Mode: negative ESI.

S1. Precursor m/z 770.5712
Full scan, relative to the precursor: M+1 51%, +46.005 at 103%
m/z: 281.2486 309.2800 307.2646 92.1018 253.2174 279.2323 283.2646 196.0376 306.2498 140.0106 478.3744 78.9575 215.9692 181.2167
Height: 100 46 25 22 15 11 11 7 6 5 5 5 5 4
annotation: [C18H33O2-] [C20H37O2-] [C20H35O2-] - [C16H29O2-] [C18H31O2-] [C18H35O2-] [C5H11NO5P-] - [C2H7NO4P-] - - - -
Annotation: [M-H]- of PE 18:1_20:1, C43H82NO8P (rule-based lipid annotation). Observed at 3.4 min. Collision energy 32.5.

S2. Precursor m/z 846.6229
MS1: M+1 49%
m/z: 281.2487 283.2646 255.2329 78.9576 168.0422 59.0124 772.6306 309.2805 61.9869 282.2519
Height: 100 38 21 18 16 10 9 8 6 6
annotation: [C18H33O2-] [C18H35O2-] [C16H31O2-] - [C4H11NO4P-] - - - - -
Annotation: Likely formula C44H86NO8P ([M+CH3COO]-, ion C46H89NO10P-). Class: Glycerophospholipids. (p = 0.93). Observed at 3.4 min. Collision energy 32.5.

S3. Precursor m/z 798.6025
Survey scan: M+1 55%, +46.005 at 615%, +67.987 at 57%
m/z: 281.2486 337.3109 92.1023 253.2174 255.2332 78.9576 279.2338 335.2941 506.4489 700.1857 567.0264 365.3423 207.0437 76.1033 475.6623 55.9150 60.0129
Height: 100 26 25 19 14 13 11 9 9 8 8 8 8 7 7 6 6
annotation: [C18H33O2-] [C22H41O2-] - [C16H29O2-] [C16H31O2-] - - [C22H39O2-] - - - [C24H45O2-] - - - - -
Annotation: Likely formula C45H86NO8P ([M-H]-, ion C45H85NO8P-). Class: Glycerophospholipids. (p = 0.92). Observed at 3.5 min. Collision energy 32.5.

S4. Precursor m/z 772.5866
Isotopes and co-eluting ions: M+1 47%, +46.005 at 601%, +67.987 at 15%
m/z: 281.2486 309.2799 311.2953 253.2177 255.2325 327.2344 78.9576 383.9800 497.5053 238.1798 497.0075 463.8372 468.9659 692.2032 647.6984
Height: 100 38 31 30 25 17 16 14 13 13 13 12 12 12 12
annotation: [C18H33O2-] [C20H37O2-] [C20H39O2-] [C16H29O2-] [C16H31O2-] - - - - - - - - - -
Annotation: Lipid PE 38:1 (C43H84NO8P, [M-H]-); chains and positions are not fixed. (p = 1.00). Observed at 3.5 min. Collision energy 32.5.

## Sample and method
Organism or sample type: Homo sapiens
Acquired on: Thermo Q Exactive Orbitrap
Strain: A375
Extract: methanol
Material: melanoma cells
Method: negative ion mode, C18 reversed phase
Sample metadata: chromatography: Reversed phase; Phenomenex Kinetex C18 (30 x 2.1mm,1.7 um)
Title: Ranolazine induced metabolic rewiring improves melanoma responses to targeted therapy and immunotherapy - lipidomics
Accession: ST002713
